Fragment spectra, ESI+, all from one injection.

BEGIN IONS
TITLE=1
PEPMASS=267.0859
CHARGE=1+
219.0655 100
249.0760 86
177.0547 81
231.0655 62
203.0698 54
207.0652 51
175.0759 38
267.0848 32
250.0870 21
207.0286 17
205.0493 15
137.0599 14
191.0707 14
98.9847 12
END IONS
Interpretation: The ion is C13H15O6+. Confidence 1.00. Elutes at 939 s.
Annotated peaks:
  267.0848 = C13H15O6+ precursor
  249.0760 = C13H13O5+ (loss of H2O)
  231.0655 = C13H11O4+ (loss of 2 H2O)
  219.0655 = C12H11O4+ (loss of CH4O2)
  207.0652 = C11H11O4+ (loss of C2H4O2)
  207.0286 = C10H7O5+ (loss of C3H8O)
  205.0493 = C11H9O4+ (loss of C2H6O2)
  203.0698 = C12H11O3+ (loss of CH2O2 + H2O)
  191.0707 = C11H11O3+ (loss of C2H4O3)
  177.0547 = C10H9O3+ (loss of C3H6O3)
  175.0759 = C11H11O2+ (loss of C2H4O4)
  137.0599 = C8H9O2+

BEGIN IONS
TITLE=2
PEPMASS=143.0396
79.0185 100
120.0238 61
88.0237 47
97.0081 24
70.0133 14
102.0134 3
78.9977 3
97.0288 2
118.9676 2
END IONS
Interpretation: Unassigned. Elutes at 942 s.

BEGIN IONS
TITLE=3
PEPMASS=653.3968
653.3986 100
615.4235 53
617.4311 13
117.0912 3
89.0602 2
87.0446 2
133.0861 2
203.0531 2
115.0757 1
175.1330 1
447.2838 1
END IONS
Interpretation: Unassigned. Elutes at 825 s.

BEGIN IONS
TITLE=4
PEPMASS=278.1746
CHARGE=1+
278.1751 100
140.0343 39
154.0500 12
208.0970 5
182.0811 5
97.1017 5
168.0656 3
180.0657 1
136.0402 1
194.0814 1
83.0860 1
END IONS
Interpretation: [M+H]+, C16H23NO3, CC1CC(C)C2c3c(ccn(O)c3=O)OC(C)C2(C)C1, 2-hydroxy-6,6a,8,10-tetramethyl-6,7,8,9,10,10a-hexahydroisochromeno[4,3-c]pyridin-1-one [level 2] Isomers are not excluded. (Organoheterocyclic compounds > Benzopyrans). Elutes at 832 s.
Annotated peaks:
  278.1751 = C16H24NO3+ precursor
  208.0970 = C11H14NO3+ (loss of C5H10)
  194.0814 = C10H12NO3+ (loss of C6H12)
  182.0811 = C9H12NO3+ (loss of C7H12)
  180.0657 = C9H10NO3+ (loss of C7H14)
  168.0656 = C8H10NO3+
  154.0500 = C7H8NO3+
  140.0343 = C6H6NO3+
  136.0402 = C7H6NO2+

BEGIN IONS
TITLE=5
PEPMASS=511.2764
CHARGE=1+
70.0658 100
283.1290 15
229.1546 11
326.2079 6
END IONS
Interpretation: C24H39N4O8+; most likely C24H38N4O8 as [M+H]+. No structure assigned. Confidence 0.93. Elutes at 805 s.
Annotated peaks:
  326.2079 = C16H28N3O4+
  283.1290 = C13H19N2O5+
  229.1546 = C11H21N2O3+
  70.0658 = C4H8N+

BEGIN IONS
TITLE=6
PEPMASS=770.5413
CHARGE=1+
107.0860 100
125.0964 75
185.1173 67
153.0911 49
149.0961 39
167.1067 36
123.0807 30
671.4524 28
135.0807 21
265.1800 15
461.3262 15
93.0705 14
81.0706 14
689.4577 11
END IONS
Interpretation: C42H76NO11+; most likely C42H72O11 as [M+NH4]+. No structure assigned. Confidence 0.98. Elutes at 913 s.
Annotated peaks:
  671.4524 = C40H63O8+ (loss of C2H13NO3)
  461.3262 = C28H45O5+
  265.1800 = C16H25O3+
  185.1173 = C10H17O3+
  167.1067 = C10H15O2+
  153.0911 = C9H13O2+
  149.0961 = C10H13O+
  135.0807 = C9H11O+
  125.0964 = C8H13O+
  123.0807 = C8H11O+
  107.0860 = C8H11+
  93.0705 = C7H9+
  81.0706 = C6H9+

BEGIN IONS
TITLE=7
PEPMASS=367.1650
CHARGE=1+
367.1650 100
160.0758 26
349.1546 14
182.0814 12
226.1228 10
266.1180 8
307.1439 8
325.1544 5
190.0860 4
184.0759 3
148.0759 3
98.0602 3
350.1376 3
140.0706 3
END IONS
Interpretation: C21H23N2O4+; most likely C21H22N2O4 as [M+H]+. No structure assigned. Confidence 0.94. Elutes at 883 s.
Structure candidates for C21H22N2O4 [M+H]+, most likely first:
  Speradine a, CC(=O)C1=C(O)C2C3C4C(=O)N(C)c5cccc(c54)CC3C(C)(C)N2C1=O (23%)
  other (77%)
Annotated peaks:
  367.1650 = C21H23N2O4+ precursor
  349.1546 = C21H21N2O3+ (loss of H2O)
  307.1439 = C19H19N2O2+ (loss of C2H4O2)
  266.1180 = C17H16NO2+
  226.1228 = C15H16NO+
  190.0860 = C11H12NO2+
  184.0759 = C12H10NO+
  182.0814 = C9H12NO3+
  160.0758 = C10H10NO+
  148.0759 = C9H10NO+
  140.0706 = C7H10NO2+
  98.0602 = C5H8NO+

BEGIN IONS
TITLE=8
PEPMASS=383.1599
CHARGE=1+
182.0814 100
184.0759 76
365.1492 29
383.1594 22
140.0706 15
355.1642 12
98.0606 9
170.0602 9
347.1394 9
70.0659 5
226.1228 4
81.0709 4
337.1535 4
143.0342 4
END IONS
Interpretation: Level 4: C21H22N2O5 | [M+H]+. Elutes at 900 s.
Annotated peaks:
  383.1594 = C21H23N2O5+ precursor
  347.1394 = C21H19N2O3+ (loss of 2 H2O)
  226.1228 = C15H16NO+
  184.0759 = C12H10NO+
  182.0814 = C9H12NO3+
  170.0602 = C11H8NO+
  140.0706 = C7H10NO2+
  98.0606 = C5H8NO+
  81.0709 = C6H9+
  70.0659 = C4H8N+

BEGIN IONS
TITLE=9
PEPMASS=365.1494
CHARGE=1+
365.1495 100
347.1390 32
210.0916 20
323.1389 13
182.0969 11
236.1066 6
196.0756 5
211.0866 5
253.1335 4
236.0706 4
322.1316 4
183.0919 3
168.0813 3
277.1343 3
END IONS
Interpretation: C21H21N2O4+; most likely C21H20N2O4 as [M+H]+. No structure assigned. Confidence 0.87. Elutes at 834 s.
Annotated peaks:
  365.1495 = C21H21N2O4+ precursor
  347.1390 = C21H19N2O3+ (loss of H2O)
  323.1389 = C19H19N2O3+ (loss of C2H2O)
  322.1316 = C19H18N2O3+•
  277.1343 = C18H17N2O+ (loss of C3H4O3)
  253.1335 = C16H17N2O+
  236.0706 = C15H10NO2+
  211.0866 = C13H11N2O+
  210.0916 = C14H12NO+
  196.0756 = C13H10NO+
  183.0919 = C12H11N2+
  182.0969 = C13H12N+
  168.0813 = C12H10N+

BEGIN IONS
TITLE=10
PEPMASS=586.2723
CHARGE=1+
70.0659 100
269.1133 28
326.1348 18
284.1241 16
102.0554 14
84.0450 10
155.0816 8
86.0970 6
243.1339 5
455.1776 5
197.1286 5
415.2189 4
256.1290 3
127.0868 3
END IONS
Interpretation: C25H40N5O11+; most likely C25H39N5O11 as [M+H]+. No structure assigned. Likely class: Carboxylic acids and derivatives. Confidence 0.97. Elutes at 935 s.
Annotated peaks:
  455.1776 = C19H27N4O9+
  326.1348 = C14H20N3O6+
  284.1241 = C12H18N3O5+
  269.1133 = C12H17N2O5+
  243.1339 = C11H19N2O4+
  197.1286 = C10H17N2O2+
  155.0816 = C7H11N2O2+
  102.0554 = C4H8NO2+
  86.0970 = C5H12N+
  84.0450 = C4H6NO+
  70.0659 = C4H8N+

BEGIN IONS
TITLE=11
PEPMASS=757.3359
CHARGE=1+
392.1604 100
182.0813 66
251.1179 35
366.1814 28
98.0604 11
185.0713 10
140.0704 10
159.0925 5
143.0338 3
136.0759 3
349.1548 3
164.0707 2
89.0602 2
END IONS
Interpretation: Unassigned. Elutes at 870 s.

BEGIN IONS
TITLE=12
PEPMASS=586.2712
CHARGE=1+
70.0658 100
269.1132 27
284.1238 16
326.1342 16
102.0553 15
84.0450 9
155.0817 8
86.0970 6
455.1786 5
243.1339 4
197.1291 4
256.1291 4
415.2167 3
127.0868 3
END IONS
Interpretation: C25H40N5O11+; most likely C25H39N5O11 as [M+H]+. No structure assigned. Likely class: Carboxylic acids and derivatives. Confidence 0.97. Elutes at 950 s.
Annotated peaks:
  455.1786 = C19H27N4O9+
  269.1132 = C12H17N2O5+
  243.1339 = C11H19N2O4+
  155.0817 = C7H11N2O2+
  102.0553 = C4H8NO2+
  86.0970 = C5H12N+
  84.0450 = C4H6NO+
  70.0658 = C4H8N+

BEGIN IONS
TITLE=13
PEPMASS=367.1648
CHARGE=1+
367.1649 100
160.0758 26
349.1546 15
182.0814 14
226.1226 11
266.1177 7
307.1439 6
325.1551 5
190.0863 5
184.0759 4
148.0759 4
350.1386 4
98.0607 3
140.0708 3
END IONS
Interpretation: C21H23N2O4+; most likely C21H22N2O4 as [M+H]+. No structure assigned. Confidence 0.94. Elutes at 859 s.
Structure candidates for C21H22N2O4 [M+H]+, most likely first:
  Speradine a, CC(=O)C1=C(O)C2C3C4C(=O)N(C)c5cccc(c54)CC3C(C)(C)N2C1=O (23%)
  other (77%)
Annotated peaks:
  367.1649 = C21H23N2O4+ precursor
  350.1386 = C21H20NO4+ (loss of NH3)
  349.1546 = C21H21N2O3+ (loss of H2O)
  325.1551 = C19H21N2O3+ (loss of C2H2O)
  307.1439 = C19H19N2O2+ (loss of C2H4O2)
  266.1177 = C17H16NO2+
  226.1226 = C15H16NO+
  190.0863 = C11H12NO2+
  184.0759 = C12H10NO+
  182.0814 = C9H12NO3+
  160.0758 = C10H10NO+
  148.0759 = C9H10NO+
  140.0708 = C7H10NO2+
  98.0607 = C5H8NO+

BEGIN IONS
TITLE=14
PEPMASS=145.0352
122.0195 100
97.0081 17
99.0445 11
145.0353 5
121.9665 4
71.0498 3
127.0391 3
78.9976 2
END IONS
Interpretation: No annotation. Elutes at 942 s.

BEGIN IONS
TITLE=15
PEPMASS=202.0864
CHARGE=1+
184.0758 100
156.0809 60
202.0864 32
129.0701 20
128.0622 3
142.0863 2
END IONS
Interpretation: Formula only (level 4): ion C12H12NO2+; adduct uncertain. Elutes at 934 s.
Annotated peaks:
  202.0864 = C12H12NO2+ precursor
  184.0758 = C12H10NO+ (loss of H2O)
  156.0809 = C11H10N+ (loss of CH2O2)
  129.0701 = C10H9+ (loss of C2H3NO2)

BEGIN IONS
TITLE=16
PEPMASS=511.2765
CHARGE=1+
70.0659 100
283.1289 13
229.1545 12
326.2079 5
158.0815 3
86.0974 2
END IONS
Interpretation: C24H39N4O8+; most likely C24H38N4O8 as [M+H]+. No structure assigned. Confidence 0.92. Elutes at 959 s.
Annotated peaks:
  326.2079 = C16H28N3O4+
  283.1289 = C13H19N2O5+
  229.1545 = C11H21N2O3+
  70.0659 = C4H8N+

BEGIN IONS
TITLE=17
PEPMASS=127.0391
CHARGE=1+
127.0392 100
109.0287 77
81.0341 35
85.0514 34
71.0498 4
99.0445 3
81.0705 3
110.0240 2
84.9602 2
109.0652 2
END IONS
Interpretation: The ion is C6H7O3+. Likely class: Phenols. Confidence 1.00. Elutes at 940 s.
Annotated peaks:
  127.0392 = C6H7O3+ precursor
  109.0287 = C6H5O2+ (loss of H2O)
  99.0445 = C5H7O2+ (loss of CO)
  81.0341 = C5H5O+ (loss of CH2O2)
  71.0498 = C4H7O+ (loss of C2O2)

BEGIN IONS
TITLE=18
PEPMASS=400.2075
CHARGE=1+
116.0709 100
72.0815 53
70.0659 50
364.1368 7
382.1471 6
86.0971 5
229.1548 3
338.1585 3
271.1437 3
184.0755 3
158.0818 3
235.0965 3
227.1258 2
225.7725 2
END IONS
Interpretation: C18H30N3O7+; most likely C18H29N3O7 as [M+H]+. No structure assigned. Likely class: Carboxylic acids and derivatives. Confidence 0.91. Elutes at 949 s.
Annotated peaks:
  116.0709 = C5H10NO2+
  86.0971 = C5H12N+
  72.0815 = C4H10N+
  70.0659 = C4H8N+

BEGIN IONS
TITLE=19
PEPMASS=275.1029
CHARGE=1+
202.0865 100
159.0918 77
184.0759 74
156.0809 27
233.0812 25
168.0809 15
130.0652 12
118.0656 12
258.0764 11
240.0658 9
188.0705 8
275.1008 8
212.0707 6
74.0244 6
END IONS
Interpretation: Formula C14H14N2O4 ([M+H]+), rings plus double bonds: 9. No structure assigned. Elutes at 958 s.
Annotated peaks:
  275.1008 = C14H15N2O4+ precursor
  258.0764 = C14H12NO4+ (loss of NH3)
  240.0658 = C14H10NO3+ (loss of H2O + NH3)
  233.0812 = C13H13O4+ (loss of CH2N2)
  212.0707 = C13H10NO2+ (loss of CH5NO2)
  202.0865 = C12H12NO2+ (loss of C2H3NO2)
  188.0705 = C11H10NO2+ (loss of C3H5NO2)
  184.0759 = C12H10NO+ (loss of C2H5NO3)
  168.0809 = C12H10N+
  159.0918 = C10H11N2+
  156.0809 = C11H10N+
  130.0652 = C9H8N+
  118.0656 = C8H8N+
  74.0244 = C2H4NO2+

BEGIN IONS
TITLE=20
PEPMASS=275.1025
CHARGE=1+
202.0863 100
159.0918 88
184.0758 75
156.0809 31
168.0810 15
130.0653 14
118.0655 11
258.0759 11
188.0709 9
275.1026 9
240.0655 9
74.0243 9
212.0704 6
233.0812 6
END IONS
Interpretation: Formula only (level 4): C14H14N2O4, [M+H]+. Elutes at 808 s.
Annotated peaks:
  275.1026 = C14H15N2O4+ precursor
  258.0759 = C14H12NO4+ (loss of NH3)
  240.0655 = C14H10NO3+ (loss of H2O + NH3)
  233.0812 = C13H13O4+ (loss of CH2N2)
  212.0704 = C13H10NO2+ (loss of CH5NO2)
  202.0863 = C12H12NO2+ (loss of C2H3NO2)
  188.0709 = C11H10NO2+ (loss of C3H5NO2)
  184.0758 = C12H10NO+ (loss of C2H5NO3)
  168.0810 = C12H10N+
  159.0918 = C10H11N2+
  156.0809 = C11H10N+
  130.0653 = C9H8N+
  118.0655 = C8H8N+
  74.0243 = C2H4NO2+

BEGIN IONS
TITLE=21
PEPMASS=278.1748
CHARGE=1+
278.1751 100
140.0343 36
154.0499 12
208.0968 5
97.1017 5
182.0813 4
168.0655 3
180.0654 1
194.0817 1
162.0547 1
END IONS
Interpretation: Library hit: 2-hydroxy-6,6a,8,10-tetramethyl-6,7,8,9,10,10a-hexahydroisochromeno[4,3-c]pyridin-1-one; C16H23NO3; [M+H]+; CC1CC(C)C2c3c(ccn(O)c3=O)OC(C)C2(C)C1. (Benzopyrans). Elutes at 807 s.
Annotated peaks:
  278.1751 = C16H24NO3+ precursor
  208.0968 = C11H14NO3+ (loss of C5H10)
  194.0817 = C10H12NO3+ (loss of C6H12)
  182.0813 = C9H12NO3+ (loss of C7H12)
  180.0654 = C9H10NO3+ (loss of C7H14)
  168.0655 = C8H10NO3+
  162.0547 = C9H8NO2+
  154.0499 = C7H8NO3+
  140.0343 = C6H6NO3+

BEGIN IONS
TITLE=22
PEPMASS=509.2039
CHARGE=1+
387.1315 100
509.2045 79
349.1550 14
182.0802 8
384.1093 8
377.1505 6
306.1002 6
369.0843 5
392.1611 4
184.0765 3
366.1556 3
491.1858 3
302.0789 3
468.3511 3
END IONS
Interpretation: Not annotated. Elutes at 847 s.

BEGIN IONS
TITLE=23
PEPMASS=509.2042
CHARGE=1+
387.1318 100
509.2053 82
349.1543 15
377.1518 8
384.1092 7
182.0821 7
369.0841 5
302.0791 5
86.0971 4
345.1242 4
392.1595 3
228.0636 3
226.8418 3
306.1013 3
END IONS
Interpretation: Unknown. Elutes at 823 s.

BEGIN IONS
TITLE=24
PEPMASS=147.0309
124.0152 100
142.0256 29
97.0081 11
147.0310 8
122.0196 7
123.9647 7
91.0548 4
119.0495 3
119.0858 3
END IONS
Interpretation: No confident match or formula. Elutes at 943 s.

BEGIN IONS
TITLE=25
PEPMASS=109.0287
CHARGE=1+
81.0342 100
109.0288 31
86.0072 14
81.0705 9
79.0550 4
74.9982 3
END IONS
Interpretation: The ion is C6H5O2+. Confidence 1.00. Elutes at 945 s.
Structure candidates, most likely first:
  1,4-benzoquinone, O=C1C=CC(=O)C=C1 as [M+H]+ (23%)
  1,2-Benzoquinone, O=C1C=CC=CC1=O as [M+H]+ (15%)
  5-Hydroxymethyl-2-furancarboxaldehyde, O=Cc1ccc(CO)o1 as [M+H-H2O]+ (14%)
  Pyrogallol, Oc1cccc(O)c1O as [M+H-H2O]+ (4%)
  Hydroxyquinol, Oc1ccc(O)c(O)c1 as [M+H-H2O]+ (3%)
  other (41%)
Annotated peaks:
  109.0288 = C6H5O2+ precursor
  81.0342 = C5H5O+ (loss of CO)

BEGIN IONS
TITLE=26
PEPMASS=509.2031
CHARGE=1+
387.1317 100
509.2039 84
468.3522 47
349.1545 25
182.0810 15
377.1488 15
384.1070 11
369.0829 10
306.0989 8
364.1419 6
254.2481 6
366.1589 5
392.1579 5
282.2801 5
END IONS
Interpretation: Unassigned. Elutes at 851 s.

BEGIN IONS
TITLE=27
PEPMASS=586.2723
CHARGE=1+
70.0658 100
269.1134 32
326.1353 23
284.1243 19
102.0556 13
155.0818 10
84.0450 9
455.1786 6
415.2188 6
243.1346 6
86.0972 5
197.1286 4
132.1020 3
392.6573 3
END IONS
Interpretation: C25H40N5O11+; most likely C25H39N5O11 as [M+H]+. No structure assigned. Likely class: Carboxylic acids and derivatives. Confidence 0.97. Elutes at 960 s.
Annotated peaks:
  455.1786 = C19H27N4O9+
  326.1353 = C14H20N3O6+
  284.1243 = C12H18N3O5+
  269.1134 = C12H17N2O5+
  243.1346 = C11H19N2O4+
  197.1286 = C10H17N2O2+
  155.0818 = C7H11N2O2+
  102.0556 = C4H8NO2+
  86.0972 = C5H12N+
  84.0450 = C4H6NO+
  70.0658 = C4H8N+

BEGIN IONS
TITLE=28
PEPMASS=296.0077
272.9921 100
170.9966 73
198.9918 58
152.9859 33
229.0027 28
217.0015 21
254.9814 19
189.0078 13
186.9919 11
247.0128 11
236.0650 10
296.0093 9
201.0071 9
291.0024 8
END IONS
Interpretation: Unknown. Elutes at 952 s.

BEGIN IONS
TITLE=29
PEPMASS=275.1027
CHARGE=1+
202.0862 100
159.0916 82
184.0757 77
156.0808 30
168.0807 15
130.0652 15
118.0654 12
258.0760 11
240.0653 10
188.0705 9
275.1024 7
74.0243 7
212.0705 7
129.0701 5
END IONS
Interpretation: Formula C14H14N2O4 ([M+H]+), rings plus double bonds: 9. No structure assigned. Elutes at 934 s.
Annotated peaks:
  275.1024 = C14H15N2O4+ precursor
  258.0760 = C14H12NO4+ (loss of NH3)
  240.0653 = C14H10NO3+ (loss of H2O + NH3)
  212.0705 = C13H10NO2+ (loss of CH5NO2)
  202.0862 = C12H12NO2+ (loss of C2H3NO2)
  188.0705 = C11H10NO2+ (loss of C3H5NO2)
  184.0757 = C12H10NO+ (loss of C2H5NO3)
  168.0807 = C12H10N+
  159.0916 = C10H11N2+
  156.0808 = C11H10N+
  130.0652 = C9H8N+
  129.0701 = C10H9+
  118.0654 = C8H8N+
  74.0243 = C2H4NO2+

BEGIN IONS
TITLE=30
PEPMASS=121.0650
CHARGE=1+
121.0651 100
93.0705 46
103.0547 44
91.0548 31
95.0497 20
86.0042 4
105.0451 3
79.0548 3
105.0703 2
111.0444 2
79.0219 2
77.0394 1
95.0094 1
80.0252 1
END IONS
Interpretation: The ion is C8H9O+. Confidence 1.00. Elutes at 944 s.
Annotated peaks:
  121.0651 = C8H9O+ precursor
  103.0547 = C8H7+ (loss of H2O)
  95.0497 = C6H7O+ (loss of C2H2)
  93.0705 = C7H9+ (loss of CO)
  91.0548 = C7H7+ (loss of CH2O)
  79.0548 = C6H7+ (loss of C2H2O)

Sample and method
Instrument: Q Exactive
This injection: run type: blank
Title: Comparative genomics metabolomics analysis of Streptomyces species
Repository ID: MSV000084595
